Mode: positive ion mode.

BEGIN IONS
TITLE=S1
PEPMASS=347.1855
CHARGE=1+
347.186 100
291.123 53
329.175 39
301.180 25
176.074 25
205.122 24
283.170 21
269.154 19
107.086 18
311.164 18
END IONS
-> Ion formula C20H27O5+; adduct and structure open. Eluted at 8.0 min.
Peaks: 107.086 C8H11+ | 205.122 C13H17O2+ | 269.154 C18H21O2+ (C2H6O3 lost) | 283.170 C19H23O2+ (CH2O2 + H2O lost) | 291.123 C16H19O5+ (C4H8 lost) | 301.180 C19H25O3+ (CH2O2 lost) | 311.164 C20H23O3+ (2 H2O lost) | 329.175 C20H25O4+ (H2O lost) | 347.186 C20H27O5+ precursor

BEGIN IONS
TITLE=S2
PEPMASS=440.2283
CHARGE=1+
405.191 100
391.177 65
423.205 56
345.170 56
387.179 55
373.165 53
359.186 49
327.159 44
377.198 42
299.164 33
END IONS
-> Likely formula C22H30O8 ([M+NH4]+, ion C22H34NO8+). Eluted at 7.7 min.
Peaks: 299.164 C19H23O3+ | 327.159 C20H23O4+ | 345.170 C20H25O5+ (C2H9NO3 lost) | 359.186 C21H27O5+ (CH7NO3 lost) | 373.165 C21H25O6+ (CH9NO2 lost) | 387.179 C22H27O6+ (2 H2O + NH3 lost) | 405.191 C22H29O7+ (H2O + NH3 lost)

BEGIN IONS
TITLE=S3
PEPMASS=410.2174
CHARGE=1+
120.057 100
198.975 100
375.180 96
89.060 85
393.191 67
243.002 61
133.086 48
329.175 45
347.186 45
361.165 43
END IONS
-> Ion formula C21H32NO7+; adduct and structure open. Eluted at 7.7 min.
Peaks: 89.060 C4H9O2+ | 120.057 C8H8O+• | 133.086 C6H13O3+ | 329.175 C20H25O4+ (CH7NO3 lost) | 347.186 C20H27O5+ (CH5NO2 lost) | 361.165 C20H25O6+ (CH7NO lost) | 375.180 C21H27O6+ (H2O + NH3 lost) | 393.191 C21H29O7+ (NH3 lost)

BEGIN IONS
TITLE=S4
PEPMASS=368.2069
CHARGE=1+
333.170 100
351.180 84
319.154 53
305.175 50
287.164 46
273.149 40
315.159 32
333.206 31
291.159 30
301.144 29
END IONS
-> Likely formula C19H26O6 ([M+NH4]+, ion C19H30NO6+). Eluted at 7.9 min.
Peaks: 273.149 C17H21O3+ (C2H9NO3 lost) | 287.164 C18H23O3+ (CH7NO3 lost) | 291.159 C17H23O4+ (C2H7NO2 lost) | 301.144 C18H21O4+ (CH9NO2 lost) | 305.175 C18H25O4+ (CH5NO2 lost) | 315.159 C19H23O4+ (2 H2O + NH3 lost) | 319.154 C18H23O5+ (CH7NO lost) | 333.170 C19H25O5+ (H2O + NH3 lost) | 351.180 C19H27O6+ (NH3 lost)

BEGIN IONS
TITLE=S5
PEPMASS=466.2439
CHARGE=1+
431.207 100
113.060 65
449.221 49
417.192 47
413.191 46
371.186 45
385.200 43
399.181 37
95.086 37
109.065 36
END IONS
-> Likely formula C24H32O8 ([M+NH4]+, ion C24H36NO8+). Eluted at 7.9 min.
Peaks: 95.086 C7H11+ | 109.065 C7H9O+ | 113.060 C6H9O2+ | 371.186 C22H27O5+ (C2H9NO3 lost) | 399.181 C23H27O6+ (CH9NO2 lost) | 417.192 C23H29O7+ (CH7NO lost) | 431.207 C24H31O7+ (H2O + NH3 lost)

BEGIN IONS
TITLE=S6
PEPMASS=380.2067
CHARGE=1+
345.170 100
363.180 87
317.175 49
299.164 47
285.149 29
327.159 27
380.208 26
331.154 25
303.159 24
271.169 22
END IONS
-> Likely formula C20H26O6 ([M+NH4]+, ion C20H30NO6+). Eluted at 7.7 min.
Peaks: 271.169 C18H23O2+ | 285.149 C18H21O3+ (C2H9NO3 lost) | 299.164 C19H23O3+ (CH7NO3 lost) | 303.159 C18H23O4+ (C2H7NO2 lost) | 317.175 C19H25O4+ (CH5NO2 lost) | 327.159 C20H23O4+ (2 H2O + NH3 lost) | 331.154 C19H23O5+ (CH7NO lost) | 345.170 C20H25O5+ (H2O + NH3 lost) | 363.180 C20H27O6+ (NH3 lost) | 380.208 C20H30NO6+ precursor

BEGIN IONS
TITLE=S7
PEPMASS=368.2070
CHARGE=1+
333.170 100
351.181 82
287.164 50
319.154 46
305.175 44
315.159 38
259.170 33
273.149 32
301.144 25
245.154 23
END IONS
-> Likely formula C19H26O6 ([M+NH4]+, ion C19H30NO6+). Eluted at 7.7 min.
Peaks: 245.154 C16H21O2+ | 259.170 C17H23O2+ | 273.149 C17H21O3+ (C2H9NO3 lost) | 287.164 C18H23O3+ (CH7NO3 lost) | 301.144 C18H21O4+ (CH9NO2 lost) | 305.175 C18H25O4+ (CH5NO2 lost) | 315.159 C19H23O4+ (2 H2O + NH3 lost) | 319.154 C18H23O5+ (CH7NO lost) | 333.170 C19H25O5+ (H2O + NH3 lost) | 351.181 C19H27O6+ (NH3 lost)

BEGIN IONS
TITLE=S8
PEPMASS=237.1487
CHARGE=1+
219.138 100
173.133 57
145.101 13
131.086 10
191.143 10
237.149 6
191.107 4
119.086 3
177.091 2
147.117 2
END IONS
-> Likely formula C14H20O3 ([M+H]+, ion C14H21O3+). Eluted at 7.7 min.
Peaks: 131.086 C10H11+ | 145.101 C11H13+ (C3H8O3 lost) | 173.133 C13H17+ (CH2O2 + H2O lost) | 191.143 C13H19O+ (CH2O2 lost) | 219.138 C14H19O2+ (H2O lost) | 237.149 C14H21O3+ precursor

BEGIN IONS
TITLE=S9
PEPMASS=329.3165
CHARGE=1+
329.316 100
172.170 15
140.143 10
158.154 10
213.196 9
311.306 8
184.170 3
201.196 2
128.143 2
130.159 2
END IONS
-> Likely formula C19H40N2O2 ([M+H]+, ion C19H41N2O2+). Eluted at 7.9 min.
Structure candidates for C19H40N2O2 [M+H]+, most likely first: CCCCCCCCNC(=O)CCNCCC(O)CCCCC (in silico) 11% | something else 89%
Peaks: 128.143 C8H18N+ | 130.159 C8H20N+ | 140.143 C9H18N+ | 158.154 C9H20NO+ | 172.170 C10H22NO+ | 184.170 C11H22NO+ | 201.196 C11H25N2O+ | 213.196 C12H25N2O+ | 311.306 C19H39N2O+ (H2O lost) | 329.316 C19H41N2O2+ precursor

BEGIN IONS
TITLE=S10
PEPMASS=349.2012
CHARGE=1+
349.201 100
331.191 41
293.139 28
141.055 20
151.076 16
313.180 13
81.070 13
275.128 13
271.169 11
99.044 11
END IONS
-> Ion formula C20H29O5+; adduct and structure open. Eluted at 7.6 min.
Peaks: 81.070 C6H9+ | 99.044 C5H7O2+ | 141.055 C7H9O3+ | 151.076 C9H11O2+ | 271.169 C18H23O2+ (C2H6O3 lost) | 275.128 C16H19O4+ (C4H10O lost) | 293.139 C16H21O5+ (C4H8 lost) | 313.180 C20H25O3+ (2 H2O lost) | 331.191 C20H27O4+ (H2O lost) | 349.201 C20H29O5+ precursor

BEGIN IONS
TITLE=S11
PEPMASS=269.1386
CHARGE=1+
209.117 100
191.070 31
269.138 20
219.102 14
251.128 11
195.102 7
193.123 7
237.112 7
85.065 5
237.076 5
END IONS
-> Ion formula C14H21O5+; adduct and structure open. Eluted at 7.8 min.
Peaks: 85.065 C5H9O+ | 191.070 C11H11O3+ (C3H10O2 lost) | 193.123 C12H17O2+ (C2H4O3 lost) | 195.102 C11H15O3+ (C3H6O2 lost) | 209.117 C12H17O3+ (C2H4O2 lost) | 219.102 C13H15O3+ (CH6O2 lost) | 237.112 C13H17O4+ (CH4O lost) | 251.128 C14H19O4+ (H2O lost) | 269.138 C14H21O5+ precursor

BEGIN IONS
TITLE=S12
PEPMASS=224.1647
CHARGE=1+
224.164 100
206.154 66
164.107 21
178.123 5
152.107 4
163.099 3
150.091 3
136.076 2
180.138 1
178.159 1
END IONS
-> Likely formula C13H21NO2 ([M+H]+, ion C13H22NO2+). Eluted at 7.8 min.
Peaks: 150.091 C9H12NO+ (C4H10O lost) | 152.107 C9H14NO+ (C4H8O lost) | 164.107 C10H14NO+ (C3H8O lost) | 178.123 C11H16NO+ (C2H6O lost) | 206.154 C13H20NO+ (H2O lost) | 224.164 C13H22NO2+ precursor

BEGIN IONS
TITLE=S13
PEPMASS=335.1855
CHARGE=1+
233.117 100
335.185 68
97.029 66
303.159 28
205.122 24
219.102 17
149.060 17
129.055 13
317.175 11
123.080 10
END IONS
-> Ion formula C19H27O5+; adduct and structure open. Eluted at 7.9 min.
Peaks: 97.029 C5H5O2+ | 123.080 C8H11O+ | 129.055 C6H9O3+ | 149.060 C9H9O2+ | 205.122 C13H17O2+ | 219.102 C13H15O3+ | 233.117 C14H17O3+ | 303.159 C18H23O4+ (CH4O lost) | 317.175 C19H25O4+ (H2O lost) | 335.185 C19H27O5+ precursor

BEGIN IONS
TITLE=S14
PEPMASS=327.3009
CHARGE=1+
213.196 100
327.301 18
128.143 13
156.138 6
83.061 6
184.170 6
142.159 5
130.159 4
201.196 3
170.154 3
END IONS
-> Likely formula C19H38N2O2 ([M+H]+, ion C19H39N2O2+). Eluted at 8.0 min.
Peaks: 83.061 C4H7N2+ | 128.143 C8H18N+ | 142.159 C9H20N+ | 156.138 C9H18NO+ | 184.170 C11H22NO+ | 213.196 C12H25N2O+ | 327.301 C19H39N2O2+ precursor

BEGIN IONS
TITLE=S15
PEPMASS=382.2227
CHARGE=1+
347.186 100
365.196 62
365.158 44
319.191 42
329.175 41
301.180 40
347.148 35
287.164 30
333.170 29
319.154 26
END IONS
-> Likely formula C20H28O6 ([M+NH4]+, ion C20H32NO6+). Eluted at 7.7 min.
Peaks: 287.164 C18H23O3+ (C2H9NO3 lost) | 301.180 C19H25O3+ (CH7NO3 lost) | 319.154 C18H23O5+ (C2H9NO lost) | 319.191 C19H27O4+ (CH5NO2 lost) | 329.175 C20H25O4+ (2 H2O + NH3 lost) | 333.170 C19H25O5+ (CH7NO lost) | 347.186 C20H27O5+ (H2O + NH3 lost) | 365.196 C20H29O6+ (NH3 lost)

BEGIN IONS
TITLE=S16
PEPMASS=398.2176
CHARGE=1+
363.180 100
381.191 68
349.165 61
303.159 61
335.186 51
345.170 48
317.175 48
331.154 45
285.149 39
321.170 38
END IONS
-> Likely formula C20H28O7 ([M+NH4]+, ion C20H32NO7+). Eluted at 7.8 min.
Peaks: 285.149 C18H21O3+ | 303.159 C18H23O4+ (C2H9NO3 lost) | 317.175 C19H25O4+ (CH7NO3 lost) | 321.170 C18H25O5+ (C2H7NO2 lost) | 331.154 C19H23O5+ (CH9NO2 lost) | 335.186 C19H27O5+ (CH5NO2 lost) | 345.170 C20H25O5+ (2 H2O + NH3 lost) | 349.165 C19H25O6+ (CH7NO lost) | 363.180 C20H27O6+ (H2O + NH3 lost) | 381.191 C20H29O7+ (NH3 lost)

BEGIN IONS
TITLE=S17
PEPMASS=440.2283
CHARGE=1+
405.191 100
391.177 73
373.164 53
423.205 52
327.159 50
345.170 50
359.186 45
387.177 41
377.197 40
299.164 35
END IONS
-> Ion formula C22H34NO8+; adduct and structure open. Eluted at 7.8 min.
Peaks: 299.164 C19H23O3+ | 327.159 C20H23O4+ | 345.170 C20H25O5+ (C2H9NO3 lost) | 359.186 C21H27O5+ (CH7NO3 lost) | 373.164 C21H25O6+ (CH9NO2 lost) | 377.197 C21H29O6+ (CH5NO2 lost) | 391.177 C21H27O7+ (CH7NO lost) | 405.191 C22H29O7+ (H2O + NH3 lost)

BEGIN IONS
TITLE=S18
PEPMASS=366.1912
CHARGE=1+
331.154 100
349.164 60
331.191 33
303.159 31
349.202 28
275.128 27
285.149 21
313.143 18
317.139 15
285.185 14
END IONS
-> Likely formula C19H24O6 ([M+NH4]+, ion C19H28NO6+). Eluted at 7.7 min.
Peaks: 275.128 C16H19O4+ (C3H9NO2 lost) | 285.149 C18H21O3+ (CH7NO3 lost) | 303.159 C18H23O4+ (CH5NO2 lost) | 313.143 C19H21O4+ (2 H2O + NH3 lost) | 317.139 C18H21O5+ (CH7NO lost) | 331.154 C19H23O5+ (H2O + NH3 lost) | 349.164 C19H25O6+ (NH3 lost)

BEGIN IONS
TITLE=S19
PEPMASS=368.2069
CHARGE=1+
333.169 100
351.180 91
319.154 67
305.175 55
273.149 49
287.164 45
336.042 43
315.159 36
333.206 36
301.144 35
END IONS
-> Likely formula C19H26O6 ([M+NH4]+, ion C19H30NO6+). Eluted at 8.0 min.
Peaks: 273.149 C17H21O3+ (C2H9NO3 lost) | 287.164 C18H23O3+ (CH7NO3 lost) | 301.144 C18H21O4+ (CH9NO2 lost) | 305.175 C18H25O4+ (CH5NO2 lost) | 315.159 C19H23O4+ (2 H2O + NH3 lost) | 319.154 C18H23O5+ (CH7NO lost) | 333.169 C19H25O5+ (H2O + NH3 lost) | 351.180 C19H27O6+ (NH3 lost)

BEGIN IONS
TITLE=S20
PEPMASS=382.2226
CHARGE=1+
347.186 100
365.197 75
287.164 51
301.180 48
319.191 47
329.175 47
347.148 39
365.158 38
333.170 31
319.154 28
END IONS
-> Likely formula C20H28O6 ([M+NH4]+, ion C20H32NO6+). Eluted at 7.8 min.
Peaks: 287.164 C18H23O3+ (C2H9NO3 lost) | 301.180 C19H25O3+ (CH7NO3 lost) | 319.154 C18H23O5+ (C2H9NO lost) | 319.191 C19H27O4+ (CH5NO2 lost) | 329.175 C20H25O4+ (2 H2O + NH3 lost) | 333.170 C19H25O5+ (CH7NO lost) | 347.186 C20H27O5+ (H2O + NH3 lost) | 365.197 C20H29O6+ (NH3 lost)

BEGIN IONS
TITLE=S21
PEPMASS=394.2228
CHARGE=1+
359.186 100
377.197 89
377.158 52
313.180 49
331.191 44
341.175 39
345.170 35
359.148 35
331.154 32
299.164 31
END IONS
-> Likely formula C21H28O6 ([M+NH4]+, ion C21H32NO6+). Eluted at 7.7 min.
Peaks: 299.164 C19H23O3+ (C2H9NO3 lost) | 313.180 C20H25O3+ (CH7NO3 lost) | 331.154 C19H23O5+ (C2H9NO lost) | 331.191 C20H27O4+ (CH5NO2 lost) | 341.175 C21H25O4+ (2 H2O + NH3 lost) | 345.170 C20H25O5+ (CH7NO lost) | 359.186 C21H27O5+ (H2O + NH3 lost) | 377.197 C21H29O6+ (NH3 lost)

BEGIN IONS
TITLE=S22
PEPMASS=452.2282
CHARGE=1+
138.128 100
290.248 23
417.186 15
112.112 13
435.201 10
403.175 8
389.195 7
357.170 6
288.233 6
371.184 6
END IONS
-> Ion formula C23H34NO8+; adduct and structure open. Eluted at 7.9 min.
Peaks: 288.233 C19H30NO+ | 290.248 C19H32NO+ | 357.170 C21H25O5+ (C2H9NO3 lost) | 389.195 C22H29O6+ (CH5NO2 lost) | 403.175 C22H27O7+ (CH7NO lost) | 435.201 C23H31O8+ (NH3 lost)

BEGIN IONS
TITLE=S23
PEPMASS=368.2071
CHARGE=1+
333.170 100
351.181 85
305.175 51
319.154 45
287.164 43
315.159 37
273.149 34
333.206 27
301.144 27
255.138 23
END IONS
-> Likely formula C19H26O6 ([M+NH4]+, ion C19H30NO6+). Eluted at 7.8 min.
Peaks: 255.138 C17H19O2+ | 273.149 C17H21O3+ (C2H9NO3 lost) | 287.164 C18H23O3+ (CH7NO3 lost) | 301.144 C18H21O4+ (CH9NO2 lost) | 305.175 C18H25O4+ (CH5NO2 lost) | 315.159 C19H23O4+ (2 H2O + NH3 lost) | 319.154 C18H23O5+ (CH7NO lost) | 333.170 C19H25O5+ (H2O + NH3 lost) | 351.181 C19H27O6+ (NH3 lost)

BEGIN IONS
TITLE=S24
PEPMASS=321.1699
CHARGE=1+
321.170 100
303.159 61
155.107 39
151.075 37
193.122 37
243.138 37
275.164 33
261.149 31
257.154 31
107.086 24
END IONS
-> Ion formula C18H25O5+; adduct and structure open. Eluted at 7.9 min.
Peaks: 107.086 C8H11+ | 151.075 C9H11O2+ | 155.107 C9H15O2+ | 193.122 C12H17O2+ | 243.138 C16H19O2+ (C2H6O3 lost) | 257.154 C17H21O2+ (CH2O2 + H2O lost) | 261.149 C16H21O3+ (C2H4O2 lost) | 275.164 C17H23O3+ (CH2O2 lost) | 303.159 C18H23O4+ (H2O lost) | 321.170 C18H25O5+ precursor

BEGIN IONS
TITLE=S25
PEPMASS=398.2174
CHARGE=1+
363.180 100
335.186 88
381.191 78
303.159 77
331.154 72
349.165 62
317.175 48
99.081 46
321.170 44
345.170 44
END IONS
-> Likely formula C20H28O7 ([M+NH4]+, ion C20H32NO7+). Eluted at 7.9 min.
Peaks: 99.081 C6H11O+ | 303.159 C18H23O4+ (C2H9NO3 lost) | 317.175 C19H25O4+ (CH7NO3 lost) | 321.170 C18H25O5+ (C2H7NO2 lost) | 331.154 C19H23O5+ (CH9NO2 lost) | 335.186 C19H27O5+ (CH5NO2 lost) | 345.170 C20H25O5+ (2 H2O + NH3 lost) | 349.165 C19H25O6+ (CH7NO lost) | 363.180 C20H27O6+ (H2O + NH3 lost) | 381.191 C20H29O7+ (NH3 lost)

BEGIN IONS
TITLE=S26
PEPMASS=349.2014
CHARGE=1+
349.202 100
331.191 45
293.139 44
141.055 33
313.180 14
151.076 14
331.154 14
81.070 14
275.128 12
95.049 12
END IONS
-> Ion formula C20H29O5+; adduct and structure open. Eluted at 7.8 min.
Peaks: 81.070 C6H9+ | 95.049 C6H7O+ | 141.055 C7H9O3+ | 151.076 C9H11O2+ | 275.128 C16H19O4+ (C4H10O lost) | 293.139 C16H21O5+ (C4H8 lost) | 313.180 C20H25O3+ (2 H2O lost) | 331.191 C20H27O4+ (H2O lost) | 349.202 C20H29O5+ precursor

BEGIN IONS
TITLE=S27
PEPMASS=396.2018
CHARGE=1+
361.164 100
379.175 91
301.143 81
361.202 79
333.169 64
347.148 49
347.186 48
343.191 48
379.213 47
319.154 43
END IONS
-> Likely formula C20H26O7 ([M+NH4]+, ion C20H30NO7+). Eluted at 8.0 min.
Peaks: 301.143 C18H21O4+ (C2H9NO3 lost) | 319.154 C18H23O5+ (C2H7NO2 lost) | 333.169 C19H25O5+ (CH5NO2 lost) | 347.148 C19H23O6+ (CH7NO lost) | 361.164 C20H25O6+ (H2O + NH3 lost) | 379.175 C20H27O7+ (NH3 lost)

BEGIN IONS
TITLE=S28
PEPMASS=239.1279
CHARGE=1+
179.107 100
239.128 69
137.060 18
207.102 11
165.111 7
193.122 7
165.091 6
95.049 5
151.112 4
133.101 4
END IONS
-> Likely formula C13H18O4 ([M+H]+, ion C13H19O4+). Eluted at 7.8 min.
Peaks: 95.049 C6H7O+ | 137.060 C8H9O2+ | 151.112 C10H15O+ (C3H4O3 lost) | 165.091 C10H13O2+ (C3H6O2 lost) | 179.107 C11H15O2+ (C2H4O2 lost) | 193.122 C12H17O2+ (CH2O2 lost) | 207.102 C12H15O3+ (CH4O lost) | 239.128 C13H19O4+ precursor

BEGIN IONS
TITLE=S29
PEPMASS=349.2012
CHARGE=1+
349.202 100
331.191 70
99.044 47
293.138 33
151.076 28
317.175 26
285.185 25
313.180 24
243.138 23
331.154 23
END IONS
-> Ion formula C20H29O5+; adduct and structure open. Eluted at 8.0 min.
Peaks: 99.044 C5H7O2+ | 151.076 C9H11O2+ | 243.138 C16H19O2+ | 285.185 C19H25O2+ (CH2O2 + H2O lost) | 293.138 C16H21O5+ (C4H8 lost) | 313.180 C20H25O3+ (2 H2O lost) | 317.175 C19H25O4+ (CH4O lost) | 331.191 C20H27O4+ (H2O lost) | 349.202 C20H29O5+ precursor

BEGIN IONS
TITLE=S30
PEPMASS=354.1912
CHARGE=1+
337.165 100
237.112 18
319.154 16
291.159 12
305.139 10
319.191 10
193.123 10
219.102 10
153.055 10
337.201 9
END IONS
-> Likely formula C18H24O6 ([M+NH4]+, ion C18H28NO6+). Eluted at 8.0 min.
Peaks: 153.055 C8H9O3+ | 193.123 C12H17O2+ | 219.102 C13H15O3+ | 237.112 C13H17O4+ | 291.159 C17H23O4+ (CH5NO2 lost) | 305.139 C17H21O5+ (CH7NO lost) | 319.154 C18H23O5+ (H2O + NH3 lost) | 337.165 C18H25O6+ (NH3 lost)

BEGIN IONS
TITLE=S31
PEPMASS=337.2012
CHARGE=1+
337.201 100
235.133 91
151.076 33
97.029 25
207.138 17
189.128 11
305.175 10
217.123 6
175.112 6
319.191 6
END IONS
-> Likely formula C19H28O5 ([M+H]+, ion C19H29O5+). Eluted at 7.9 min.
Peaks: 97.029 C5H5O2+ | 151.076 C9H11O2+ | 175.112 C12H15O+ | 189.128 C13H17O+ | 207.138 C13H19O2+ | 217.123 C14H17O2+ | 235.133 C14H19O3+ | 305.175 C18H25O4+ (CH4O lost) | 319.191 C19H27O4+ (H2O lost) | 337.201 C19H29O5+ precursor

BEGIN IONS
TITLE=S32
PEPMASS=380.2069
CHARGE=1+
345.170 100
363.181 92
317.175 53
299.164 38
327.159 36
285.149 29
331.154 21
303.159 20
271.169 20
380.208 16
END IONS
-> Likely formula C20H26O6 ([M+NH4]+, ion C20H30NO6+). Eluted at 7.6 min.
Peaks: 271.169 C18H23O2+ | 285.149 C18H21O3+ (C2H9NO3 lost) | 299.164 C19H23O3+ (CH7NO3 lost) | 303.159 C18H23O4+ (C2H7NO2 lost) | 317.175 C19H25O4+ (CH5NO2 lost) | 327.159 C20H23O4+ (2 H2O + NH3 lost) | 331.154 C19H23O5+ (CH7NO lost) | 345.170 C20H25O5+ (H2O + NH3 lost) | 363.181 C20H27O6+ (NH3 lost) | 380.208 C20H30NO6+ precursor

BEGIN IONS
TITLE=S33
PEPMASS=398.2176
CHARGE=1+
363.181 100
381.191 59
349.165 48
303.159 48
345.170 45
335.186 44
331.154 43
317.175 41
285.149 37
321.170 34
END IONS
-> Likely formula C20H28O7 ([M+NH4]+, ion C20H32NO7+). Eluted at 7.7 min.
Peaks: 285.149 C18H21O3+ | 303.159 C18H23O4+ (C2H9NO3 lost) | 317.175 C19H25O4+ (CH7NO3 lost) | 321.170 C18H25O5+ (C2H7NO2 lost) | 331.154 C19H23O5+ (CH9NO2 lost) | 335.186 C19H27O5+ (CH5NO2 lost) | 345.170 C20H25O5+ (2 H2O + NH3 lost) | 349.165 C19H25O6+ (CH7NO lost) | 363.181 C20H27O6+ (H2O + NH3 lost) | 381.191 C20H29O7+ (NH3 lost)

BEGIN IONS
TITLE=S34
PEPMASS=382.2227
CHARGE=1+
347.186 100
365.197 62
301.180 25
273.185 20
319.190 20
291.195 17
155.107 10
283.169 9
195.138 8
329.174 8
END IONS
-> Likely formula C20H28O6 ([M+NH4]+, ion C20H32NO6+). Eluted at 7.9 min.
Peaks: 155.107 C9H15O2+ | 195.138 C12H19O2+ | 273.185 C18H25O2+ | 283.169 C19H23O2+ (CH9NO4 lost) | 291.195 C18H27O3+ (C2H5NO3 lost) | 301.180 C19H25O3+ (CH7NO3 lost) | 319.190 C19H27O4+ (CH5NO2 lost) | 329.174 C20H25O4+ (2 H2O + NH3 lost) | 347.186 C20H27O5+ (H2O + NH3 lost) | 365.197 C20H29O6+ (NH3 lost)

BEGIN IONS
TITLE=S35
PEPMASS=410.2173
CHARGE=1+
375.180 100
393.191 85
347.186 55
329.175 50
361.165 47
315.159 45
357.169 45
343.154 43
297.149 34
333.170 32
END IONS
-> Likely formula C21H28O7 ([M+NH4]+, ion C21H32NO7+). Eluted at 7.8 min.
Peaks: 297.149 C19H21O3+ | 315.159 C19H23O4+ (C2H9NO3 lost) | 329.175 C20H25O4+ (CH7NO3 lost) | 333.170 C19H25O5+ (C2H7NO2 lost) | 343.154 C20H23O5+ (CH9NO2 lost) | 347.186 C20H27O5+ (CH5NO2 lost) | 357.169 C21H25O5+ (2 H2O + NH3 lost) | 361.165 C20H25O6+ (CH7NO lost) | 375.180 C21H27O6+ (H2O + NH3 lost) | 393.191 C21H29O7+ (NH3 lost)

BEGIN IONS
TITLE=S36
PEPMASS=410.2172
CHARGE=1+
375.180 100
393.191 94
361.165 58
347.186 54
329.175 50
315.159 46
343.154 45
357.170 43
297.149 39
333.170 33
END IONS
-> Likely formula C21H28O7 ([M+NH4]+, ion C21H32NO7+). Eluted at 7.9 min.
Peaks: 297.149 C19H21O3+ | 315.159 C19H23O4+ (C2H9NO3 lost) | 329.175 C20H25O4+ (CH7NO3 lost) | 333.170 C19H25O5+ (C2H7NO2 lost) | 343.154 C20H23O5+ (CH9NO2 lost) | 347.186 C20H27O5+ (CH5NO2 lost) | 357.170 C21H25O5+ (2 H2O + NH3 lost) | 361.165 C20H25O6+ (CH7NO lost) | 375.180 C21H27O6+ (H2O + NH3 lost) | 393.191 C21H29O7+ (NH3 lost)

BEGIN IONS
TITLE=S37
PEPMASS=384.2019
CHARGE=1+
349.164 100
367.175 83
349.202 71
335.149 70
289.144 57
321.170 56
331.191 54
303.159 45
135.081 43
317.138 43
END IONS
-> Likely formula C19H26O7 ([M+NH4]+, ion C19H30NO7+). Eluted at 7.7 min.
Peaks: 135.081 C9H11O+ | 289.144 C17H21O4+ (C2H9NO3 lost) | 303.159 C18H23O4+ (CH7NO3 lost) | 317.138 C18H21O5+ (CH9NO2 lost) | 321.170 C18H25O5+ (CH5NO2 lost) | 335.149 C18H23O6+ (CH7NO lost) | 349.164 C19H25O6+ (H2O + NH3 lost) | 367.175 C19H27O7+ (NH3 lost)

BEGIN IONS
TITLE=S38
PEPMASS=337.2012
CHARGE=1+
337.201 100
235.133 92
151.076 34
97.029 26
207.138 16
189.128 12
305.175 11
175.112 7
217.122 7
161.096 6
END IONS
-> Likely formula C19H28O5 ([M+H]+, ion C19H29O5+). Eluted at 7.7 min.
Peaks: 97.029 C5H5O2+ | 151.076 C9H11O2+ | 161.096 C11H13O+ | 175.112 C12H15O+ | 189.128 C13H17O+ | 207.138 C13H19O2+ | 217.122 C14H17O2+ | 235.133 C14H19O3+ | 305.175 C18H25O4+ (CH4O lost) | 337.201 C19H29O5+ precursor

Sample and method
Source given for the study: Ocean Environmental Samples
Instrument: Q Exactive
Study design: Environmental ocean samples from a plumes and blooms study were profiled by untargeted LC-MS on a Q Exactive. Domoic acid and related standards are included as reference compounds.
This injection: method: Q Exactive LC-MS
Title: 220420 PlumesBlooms EnvMetabOrbi
Accession: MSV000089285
